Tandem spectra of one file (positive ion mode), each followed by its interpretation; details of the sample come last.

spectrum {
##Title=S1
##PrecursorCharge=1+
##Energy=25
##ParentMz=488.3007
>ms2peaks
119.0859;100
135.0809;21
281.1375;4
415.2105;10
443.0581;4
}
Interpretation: Ion formula C28H42NO6+; adduct and structure open. Confidence 0.96. Elutes at 1.2 min.
Assigned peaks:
m/z 119.0859 C9H11+
m/z 135.0809 C9H11O+

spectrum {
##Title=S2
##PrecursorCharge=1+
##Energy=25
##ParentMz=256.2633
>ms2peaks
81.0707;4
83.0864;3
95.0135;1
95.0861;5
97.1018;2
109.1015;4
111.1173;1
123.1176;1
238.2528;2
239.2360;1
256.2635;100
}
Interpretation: Ion formula C16H34NO+; adduct and structure open. Confidence 1.00. Elutes at 1.6 min.
Assigned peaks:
m/z 81.0707 C6H9+
m/z 83.0864 C6H11+
m/z 95.0861 C7H11+
m/z 97.1018 C7H13+
m/z 109.1015 C8H13+
m/z 111.1173 C8H15+
m/z 123.1176 C9H15+
m/z 256.2635 C16H34NO+ (precursor)

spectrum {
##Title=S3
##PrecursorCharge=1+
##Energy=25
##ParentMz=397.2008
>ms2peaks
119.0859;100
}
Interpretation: Ion formula C24H29O5+; adduct and structure open. Confidence 0.96. Elutes at 1.2 min.
Candidates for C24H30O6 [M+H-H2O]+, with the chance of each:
Dimethyldibenzylidene sorbitol, Cc1ccc(C2OC3COC(c4ccc(C)c(C)c4)OC3C(C(O)CO)O2)cc1C: 0.21
Cc1ccc(C)c(C2OC3COC(c4cc(C)ccc4C)OC3C(C(O)CO)O2)c1: 0.07
something else: 0.72
Assigned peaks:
m/z 119.0859 C9H11+

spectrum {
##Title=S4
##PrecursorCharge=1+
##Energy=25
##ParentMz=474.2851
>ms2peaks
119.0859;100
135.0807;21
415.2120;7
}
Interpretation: Ion formula C27H40NO6+; adduct and structure open. Confidence 0.91. Elutes at 1.4 min.
Assigned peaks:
m/z 119.0859 C9H11+
m/z 135.0807 C9H11O+

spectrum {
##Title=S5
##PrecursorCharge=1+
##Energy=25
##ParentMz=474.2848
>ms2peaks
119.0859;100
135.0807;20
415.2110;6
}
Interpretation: Ion formula C27H40NO6+; adduct and structure open. Confidence 0.91. Elutes at 1.3 min.
Assigned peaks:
m/z 119.0859 C9H11+
m/z 135.0807 C9H11O+

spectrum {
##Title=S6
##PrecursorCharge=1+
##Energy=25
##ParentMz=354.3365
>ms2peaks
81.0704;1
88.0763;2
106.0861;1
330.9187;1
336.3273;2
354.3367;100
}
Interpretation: Ion formula C22H44NO2+; adduct and structure open. Confidence 0.99. Elutes at 1.4 min.
Candidates, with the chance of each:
CCCCCC=CCC=CCCCCCCCCN(CCO)CCO as [M+H]+: 0.45
N,N-bis(2-hydroxyethyl)octadecanamide, CCCCCCCCCCCCCCCCCC(=O)N(CCO)CCO as [M+H-H2O]+: 0.05
something else: 0.50
Assigned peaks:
m/z 81.0704 C6H9+
m/z 88.0763 C4H10NO+
m/z 106.0861 C4H12NO2+
m/z 336.3273 C22H42NO+ (loss of H2O)
m/z 354.3367 C22H44NO2+ (precursor)

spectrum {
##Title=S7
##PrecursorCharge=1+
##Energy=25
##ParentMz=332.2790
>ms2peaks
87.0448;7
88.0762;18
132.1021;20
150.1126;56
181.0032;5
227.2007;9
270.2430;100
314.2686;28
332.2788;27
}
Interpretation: Likely formula C18H37NO4 ([M+H]+, ion C18H38NO4+). Likely class: Fatty Acyls. Confidence 0.99. Elutes at 1.3 min.
Candidates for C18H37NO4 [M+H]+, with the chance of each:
CCCCCCCCCCCC(=O)N(CCO)CCOCCO (in silico): 0.21
something else: 0.79
Assigned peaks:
m/z 87.0448 C4H7O2+
m/z 88.0762 C4H10NO+
m/z 132.1021 C6H14NO2+
m/z 150.1126 C6H16NO3+
m/z 227.2007 C14H27O2+
m/z 270.2430 C16H32NO2+ (loss of C2H6O2)
m/z 332.2788 C18H38NO4+ (precursor)

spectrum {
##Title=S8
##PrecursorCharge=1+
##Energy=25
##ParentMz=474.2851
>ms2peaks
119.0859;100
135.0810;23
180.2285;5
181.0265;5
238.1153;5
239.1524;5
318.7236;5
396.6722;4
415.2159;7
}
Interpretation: Ion formula C27H40NO6+; adduct and structure open. Confidence 0.91. Elutes at 1.6 min.
Assigned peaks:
m/z 119.0859 C9H11+
m/z 135.0810 C9H11O+

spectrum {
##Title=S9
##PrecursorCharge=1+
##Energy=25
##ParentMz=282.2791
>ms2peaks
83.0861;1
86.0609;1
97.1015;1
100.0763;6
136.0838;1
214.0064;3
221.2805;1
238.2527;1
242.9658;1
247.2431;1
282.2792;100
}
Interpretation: Ion formula C18H36NO+; adduct and structure open. Possibly formed in the source. Confidence 0.99. Elutes at 1.5 min.
Assigned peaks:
m/z 83.0861 C6H11+
m/z 86.0609 C4H8NO+
m/z 97.1015 C7H13+
m/z 100.0763 C5H10NO+
m/z 247.2431 C18H31+ (loss of H2O + NH3)
m/z 282.2792 C18H36NO+ (precursor)

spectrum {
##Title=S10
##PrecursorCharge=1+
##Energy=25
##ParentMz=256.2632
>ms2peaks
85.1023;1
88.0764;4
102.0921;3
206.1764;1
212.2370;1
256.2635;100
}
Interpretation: Ion formula C16H34NO+; adduct and structure open. Confidence 0.99. Elutes at 1.5 min.
Candidates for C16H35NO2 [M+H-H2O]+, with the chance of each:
Lauryldiethanolamine, CCCCCCCCCCCCN(CCO)CCO: 0.22
something else: 0.78
Assigned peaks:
m/z 85.1023 C6H13+
m/z 88.0764 C4H10NO+
m/z 102.0921 C5H12NO+
m/z 256.2635 C16H34NO+ (precursor)

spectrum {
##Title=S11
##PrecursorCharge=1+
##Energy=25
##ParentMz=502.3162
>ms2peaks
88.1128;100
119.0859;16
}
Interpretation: Level 4: C29H44NO6+. Elutes at 1.2 min.
Assigned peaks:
m/z 119.0859 C9H11+

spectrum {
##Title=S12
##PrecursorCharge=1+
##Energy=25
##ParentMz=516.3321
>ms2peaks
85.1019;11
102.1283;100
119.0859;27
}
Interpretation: The ion is best explained as C30H46NO6+. Elutes at 1.2 min.
Assigned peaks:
m/z 85.1019 C6H13+
m/z 102.1283 C6H16N+
m/z 119.0859 C9H11+

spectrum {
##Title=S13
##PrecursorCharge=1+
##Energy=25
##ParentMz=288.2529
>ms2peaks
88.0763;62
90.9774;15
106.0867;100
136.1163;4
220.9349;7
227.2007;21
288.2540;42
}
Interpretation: [M+H]+ of C16H33NO3: Lauryl diethanolamide, CCCCCCCCCCCC(=O)N(CCO)CCO, or an isomer much like it. Likely class: Fatty Acyls. Confidence 0.98. Elutes at 1.3 min.
Candidates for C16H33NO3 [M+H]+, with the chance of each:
Lauryl diethanolamide, CCCCCCCCCCCC(=O)N(CCO)CCO: 0.16
something else: 0.84
Assigned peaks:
m/z 88.0763 C4H10NO+
m/z 106.0867 C4H12NO2+
m/z 227.2007 C14H27O2+ (loss of C2H7NO)
m/z 288.2540 C16H34NO3+ (precursor)

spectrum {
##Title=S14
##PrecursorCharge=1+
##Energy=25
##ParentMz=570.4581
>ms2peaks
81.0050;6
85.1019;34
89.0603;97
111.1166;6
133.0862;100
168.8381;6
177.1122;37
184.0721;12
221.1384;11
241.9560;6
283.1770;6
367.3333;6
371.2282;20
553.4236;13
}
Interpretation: Likely formula C29H60O9 ([M+NH4]+, ion C29H64NO9+). Confidence 0.92. Elutes at 1.7 min.
Candidates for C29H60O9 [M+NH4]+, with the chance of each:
CCCCCCCCCCCC(C)OCCOCCOCCOCCOCCOCCOCCOCCO: 0.26
CCCCCCCCCCCCCOCCOCCOCCOCCOCCOCCOCCOCCO: 0.14
CCCCCCCCCCC(CC)OCCOCCOCCOCCOCCOCCOCCOCCO (in silico): 0.04
CCCCCCC(CCCCCC)OCCOCCOCCOCCOCCOCCOCCOCCO (in silico): 0.03
something else: 0.53
Assigned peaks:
m/z 85.1019 C6H13+
m/z 89.0603 C4H9O2+
m/z 111.1166 C8H15+
m/z 133.0862 C6H13O3+
m/z 177.1122 C8H17O4+
m/z 221.1384 C10H21O5+
m/z 283.1770 C12H27O7+
m/z 371.2282 C16H35O9+

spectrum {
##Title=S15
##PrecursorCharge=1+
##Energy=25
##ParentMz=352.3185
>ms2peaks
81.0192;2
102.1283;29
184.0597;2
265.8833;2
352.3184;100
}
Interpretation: Ion formula C20H43NNaO2+; adduct and structure open. Another ion of the same compound would help confirm this. Confidence 0.98. Elutes at 1.7 min.
Assigned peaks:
m/z 102.1283 C6H16N+
m/z 352.3184 C20H43NNaO2+ (precursor)

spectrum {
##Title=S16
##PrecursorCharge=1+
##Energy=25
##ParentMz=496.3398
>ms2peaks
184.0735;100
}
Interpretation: Ion formula C24H51NO7P+; adduct and structure open. Confidence 1.00. Elutes at 1.6 min.
Assigned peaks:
m/z 184.0735 C5H15NO4P+

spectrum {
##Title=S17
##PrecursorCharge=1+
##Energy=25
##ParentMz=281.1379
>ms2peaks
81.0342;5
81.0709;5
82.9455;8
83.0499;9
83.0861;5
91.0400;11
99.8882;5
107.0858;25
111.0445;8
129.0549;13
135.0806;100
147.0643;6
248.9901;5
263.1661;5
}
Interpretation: Ion formula C15H21O5+; adduct and structure open. Confidence 0.99. Elutes at 1.3 min.
Candidates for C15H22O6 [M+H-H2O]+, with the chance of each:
Cc1ccc(C2OC(CO)C(O)C(C(O)CO)O2)cc1C: 0.10
Cc1ccc(C2OCC(O)C(C(O)C(O)CO)O2)cc1C: 0.05
something else: 0.85
Assigned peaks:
m/z 81.0342 C5H5O+
m/z 81.0709 C6H9+
m/z 83.0499 C5H7O+
m/z 83.0861 C6H11+
m/z 91.0400 C3H7O3+
m/z 107.0858 C8H11+
m/z 111.0445 C6H7O2+
m/z 129.0549 C6H9O3+
m/z 135.0806 C9H11O+

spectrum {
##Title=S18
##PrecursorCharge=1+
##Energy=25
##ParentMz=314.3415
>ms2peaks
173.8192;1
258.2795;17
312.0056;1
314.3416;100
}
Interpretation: Ion formula C20H44NO+; adduct and structure open. Confidence 0.98. Elutes at 1.5 min.
Assigned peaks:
m/z 258.2795 C16H36NO+ (loss of C4H8)
m/z 314.3416 C20H44NO+ (precursor)

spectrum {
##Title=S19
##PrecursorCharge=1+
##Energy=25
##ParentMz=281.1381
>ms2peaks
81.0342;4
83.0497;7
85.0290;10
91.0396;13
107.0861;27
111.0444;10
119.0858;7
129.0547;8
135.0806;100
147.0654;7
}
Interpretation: Ion formula C15H21O5+; adduct and structure open. Confidence 0.99. Elutes at 1.2 min.
Candidates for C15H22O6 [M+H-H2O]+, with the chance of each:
Cc1ccc(C2OC(CO)C(O)C(C(O)CO)O2)cc1C: 0.09
Cc1ccc(C2OCC(O)C(C(O)C(O)CO)O2)c(C)c1: 0.05
something else: 0.86
Assigned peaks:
m/z 81.0342 C5H5O+
m/z 83.0497 C5H7O+
m/z 85.0290 C4H5O2+
m/z 91.0396 C3H7O3+
m/z 107.0861 C8H11+
m/z 111.0444 C6H7O2+
m/z 119.0858 C9H11+
m/z 129.0547 C6H9O3+
m/z 135.0806 C9H11O+
m/z 147.0654 C6H11O4+

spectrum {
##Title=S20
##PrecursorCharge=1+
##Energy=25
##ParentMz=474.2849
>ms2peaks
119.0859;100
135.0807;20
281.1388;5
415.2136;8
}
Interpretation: Ion formula C27H40NO6+; adduct and structure open. Confidence 0.91. Elutes at 1.2 min.
Assigned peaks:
m/z 119.0859 C9H11+
m/z 135.0807 C9H11O+
m/z 281.1388 C15H21O5+
m/z 415.2136 C24H31O6+ (loss of C3H9N)

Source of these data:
Acquired on: Thermo Q Exactive Orbitrap
Run details: run type: pooled QC; method: positive ion mode; sample source: Renal cancer cells (RCC4) Factor Value[Ion; material: Renal cancer cells (RCC4); chromatography: Reversed phase; ACQUITY UPLC CSH C18 (150 x 2.1mm,1.7um)
Study: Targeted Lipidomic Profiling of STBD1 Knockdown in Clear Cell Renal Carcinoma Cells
